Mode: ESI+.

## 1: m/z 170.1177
55.0547, int 26 C4H7+
57.0704, int 6 C4H9+
67.0546, int 21 C5H7+
69.0338, int 6 C4H5O+
69.0702, int 12 C5H9+
71.0495, int 6 C4H7O+ loss of C5H9NO
79.0544, int 23 C6H7+ loss of C3H9NO2
81.0701, int 9 C6H9+ loss of C3H7NO2
82.0653, int 10 C5H8N+ loss of C4H8O2
83.0857, int 37 C6H11+ loss of C3H5NO2
85.0649, int 13 C5H9O+ loss of C4H7NO
86.0601, int 6 C4H8NO+ loss of C5H8O
93.0700, int 21 C7H9+ loss of C2H7NO2
95.0856, int 40 C7H11+ loss of C2H5NO2
96.0444, int 6 C5H6NO+ loss of C4H10O
96.0808, int 6 C6H10N+ loss of C3H6O2
97.0649, int 11 C6H9O+ loss of C3H7NO
97.1013, int 53 C7H13+ loss of C2H3NO2
100.1121, int 8 C6H14N+ loss of C3H2O2
107.0857, int 52 C8H11+ loss of CH5NO2
109.1013, int 7 C8H13+ loss of CH3NO2
110.0602, int 40 C6H8NO+ loss of C3H8O
110.0966, int 44 C7H12N+ loss of C2H4O2
111.0806, int 8 C7H11O+ loss of C2H5NO
113.0962, int 7 C7H13O+ loss of C2H3NO
124.1123, int 25 C8H14N+ loss of CH2O2
125.0963, int 55 C8H13O+ loss of CH3NO
127.1120, int 17 C8H15O+ loss of HNCO
135.0807, int 23 C9H11O+ loss of H2O + NH3
138.0917, int 100 C8H12NO+ loss of CH4O
139.0950, int 9
140.1073, int 34 C8H14NO+ loss of CH2O
142.1229, int 17 C8H16NO+ loss of CO
152.1071, int 8 C9H14NO+ loss of H2O
153.0912, int 11 C9H13O2+ loss of NH3
170.1177, int 88 precursor
Result: Composition C9H16NO2+; not identified further. Estimated probability 1.00. RT 2.5 min.

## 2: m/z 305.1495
154.0865, int 2
160.0759, int 100 C10H10NO+
161.0791, int 10
269.1284, int 4 C16H17N2O2+ loss of 2 H2O
287.1392, int 25 C16H19N2O3+ loss of H2O
288.1424, int 5
305.1497, int 4 precursor
Result: Ion C16H21N2O4+, likely [M+H]+ of C16H20N2O4; structure open. Estimated probability 1.00. RT 2.6 min.
Ranked candidates for C16H20N2O4 [M+H]+: O=C(O)CCCCC(=O)NCCc1c[nH]c2ccc(O)cc12 (in silico): 20%; something else: 80%

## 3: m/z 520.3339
87.0442, int 9 C4H7O2+
89.0598, int 100 C4H9O2+ (*CCOCCO)
90.0631, int 4
131.0706, int 2 C6H11O3+
133.0862, int 57 C6H13O3+ (*CCOCCOCCO)
134.0894, int 3
177.1123, int 11 C8H17O4+ (*CCOCCOCCOCCO)
Result: Neutral formula C22H46O12 ([M+NH4]+); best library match undecaethylene glycol, SMILES O(CCOCCOCCOCCO)CCOCCOCCOCCOCCOCCOCCO. RT 2.7 min.

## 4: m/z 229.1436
69.0703, int 9 C5H9+
79.0545, int 3
81.0701, int 4 C6H9+
83.0492, int 3
85.0649, int 4 C5H9O+
91.0543, int 8 C7H7+
93.0700, int 11 C7H9+
99.0442, int 4
105.0701, int 9 C8H9+
107.0857, int 7 C8H11+
109.0650, int 9 C7H9O+
109.1014, int 3
119.0858, int 6 C9H11+
123.0807, int 3
123.1170, int 3
131.0859, int 8 C10H11+ loss of C2H10O4
133.1015, int 100 C10H13+ loss of C2H8O4
134.1049, int 11
135.1172, int 5 C10H15+ loss of C2H6O4
137.0600, int 7
147.1171, int 25 C11H15+ loss of CH6O4
149.0963, int 3
151.0756, int 5 C9H11O2+ loss of C3H10O2
151.1120, int 81 C10H15O+ loss of C2H6O3
152.1154, int 9
153.0913, int 3
155.0705, int 23 C8H11O3+ loss of C4H10O
165.1276, int 5 C11H17O+ loss of CH2O2 + H2O
169.0861, int 7 C9H13O3+ loss of C3H8O
175.1121, int 13 C12H15O+ loss of 3 H2O
183.1019, int 3
184.1701, int 10
193.1228, int 44 C12H17O2+ loss of 2 H2O
194.1258, int 7
211.1332, int 46 C12H19O3+ loss of H2O
212.1366, int 6
Result: Ion C12H21O4+, likely [M+H]+ of C12H20O4; structure open. Estimated probability 0.94. RT 2.6 min.
Ranked candidates for C12H20O4 [M+H]+: 11-hydroxy-9,10-dihydrojasmonic acid, CC(O)CCCC1C(=O)CCC1CC(=O)O: 9%; 12-hydroxy-9,10-dihydrojasmonic acid, O=C(O)CC1CCC(=O)C1CCCCCO: 6%; CCC(O)CCC1C(=O)CCC1CC(=O)O (in silico): 3%; something else: 82%

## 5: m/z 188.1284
55.0547, int 3
67.0546, int 2
69.0702, int 4
79.0544, int 3
82.0653, int 4 C5H8N+
83.0857, int 6 C6H11+
93.0699, int 4 C7H9+ loss of C2H9NO3
95.0856, int 8 C7H11+ loss of C2H7NO3
96.0444, int 4 C5H6NO+ loss of C4H12O2
96.0808, int 4
97.0649, int 3
97.1013, int 6 C7H13+ loss of C2H5NO3
107.0856, int 9 C8H11+ loss of CH7NO3
110.0602, int 8 C6H8NO+ loss of C3H10O2
110.0966, int 43 C7H12N+ loss of C2H6O3
111.0999, int 4
123.0807, int 3
124.1124, int 3
125.0964, int 9 C8H13O+ loss of CH5NO2
135.0808, int 6 C9H11O+ loss of 2 H2O + NH3
138.0917, int 100 C8H12NO+ loss of CH6O2
139.0950, int 9
140.1073, int 13 C8H14NO+ loss of CH4O2
142.1229, int 6 C8H16NO+ loss of CH2O2
152.1071, int 4
153.0912, int 6 C9H13O2+ loss of H2O + NH3
156.1021, int 39 C8H14NO2+ loss of CH4O
157.1053, int 4
170.1177, int 73 C9H16NO2+ loss of H2O
171.1210, int 8
Result: Ion C9H18NO3+, likely [M+H]+ of C9H17NO3; structure open. Estimated probability 0.98. RT 2.5 min.

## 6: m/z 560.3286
55.0547, int 3
69.0338, int 13 C4H5O+
70.0654, int 3
72.0811, int 4
73.0287, int 5 C3H5O2+
81.0337, int 2
83.0493, int 8 C5H7O+
86.0966, int 8
87.0442, int 34 C4H7O2+
89.0598, int 100 C4H9O2+
90.0632, int 2
95.0492, int 4
99.0442, int 34 C5H7O2+
107.0704, int 3
111.0442, int 22 C6H7O2+
125.0600, int 8 C7H9O2+
129.0547, int 4
130.0867, int 3
131.0706, int 6 C6H11O3+
133.0862, int 53 C6H13O3+
134.0897, int 4
137.0601, int 6 C8H9O2+
151.0969, int 3
155.0704, int 21 C8H11O3+
173.0813, int 8 C8H13O4+
175.0968, int 3
177.1123, int 9 C8H17O4+
195.1233, int 4
199.0972, int 4
231.0546, int 3
239.1492, int 3
287.1491, int 2
305.1596, int 2
387.1339, int 2
543.3035, int 3
Result: Ion C24H50NO13+, likely [M+NH4]+ of C24H46O13; structure open. Estimated probability 0.98. RT 2.7 min.

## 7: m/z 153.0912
55.0548, int 16 C4H7+ loss of C5H6O2
67.0546, int 12 C5H7+ loss of C4H6O2
69.0339, int 20 C4H5O+ loss of C5H8O
72.9375, int 14
79.0545, int 67 C6H7+ loss of C3H6O2
81.0701, int 30 C6H9+ loss of C3H4O2
84.0115, int 13
91.0543, int 15 C7H7+ loss of C2H6O2
93.0335, int 10 C6H5O+ loss of C3H8O
93.0700, int 78 C7H9+ loss of C2H4O2
94.0733, int 12
95.0492, int 68 C6H7O+ loss of C3H6O
101.0253, int 11
102.0220, int 31
107.0009, int 14
107.0857, int 72 C8H11+ loss of CH2O2
108.0444, int 16
109.0650, int 47 C7H9O+ loss of C2H4O
109.1013, int 8 C8H13+ loss of CO2
111.0442, int 51 C6H7O2+ loss of C3H6
111.0806, int 100 C7H11O+ loss of C2H2O
112.0063, int 9
112.0761, int 14
113.9640, int 32
124.1124, int 9
125.0600, int 32 C7H9O2+ loss of C2H4
125.0964, int 49 C8H13O+ loss of CO
126.0552, int 17
126.0916, int 19
129.0204, int 18
130.0171, int 72
135.0808, int 51 C9H11O+ loss of H2O
136.0398, int 11
136.0759, int 16
137.0599, int 9 C8H9O2+ loss of CH4
153.0913, int 74 precursor
Result: Composition C9H13O2+; not identified further. Estimated probability 1.00. RT 2.5 min.

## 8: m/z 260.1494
60.0813, int 20
95.0492, int 26 C6H7O+
97.0648, int 16 C6H9O+
99.0442, int 34 C5H7O2+
100.1122, int 85
101.0598, int 19 C5H9O2+
109.0649, int 22 C7H9O+
109.1013, int 15 C8H13+
119.0859, int 28 C9H11+
121.1014, int 62 C9H13+
123.0807, int 26 C8H11O+
133.1015, int 18 C10H13+
137.0965, int 16 C9H13O+
144.0809, int 25
149.0962, int 17 C10H13O+
160.0758, int 38 C10H10NO+
161.0964, int 39 C11H13O+ loss of CH9NO4
163.1124, int 19 C11H15O+ loss of CH7NO4
165.0913, int 29 C10H13O2+ loss of C2H9NO3
167.1069, int 30 C10H15O2+ loss of C2H7NO3
179.1070, int 43 C11H15O2+ loss of CH7NO3
181.1225, int 21 C11H17O2+ loss of CH5NO3
183.1021, int 15 C10H15O3+ loss of C2H7NO2
189.0915, int 52 C12H13O2+ loss of H9NO3
200.1650, int 49
202.0868, int 67
207.1019, int 76 C12H15O3+ loss of 2 H2O + NH3
207.1383, int 32
209.1541, int 27
225.1125, int 41 C12H17O4+ loss of H2O + NH3
225.1486, int 29
227.1280, int 42
243.1230, int 100 C12H19O5+ loss of NH3
244.0634, int 26
244.1260, int 17
260.1483, int 16 precursor
Result: Composition C12H22NO5+; not identified further. Estimated probability 0.93. RT 2.6 min.

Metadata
Organism: Homo sapiens
Instrument: Q Exactive
Study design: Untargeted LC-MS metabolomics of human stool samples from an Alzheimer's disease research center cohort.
Sample metadata: material: stool
Data set: U19 Stanford ADRC Samples
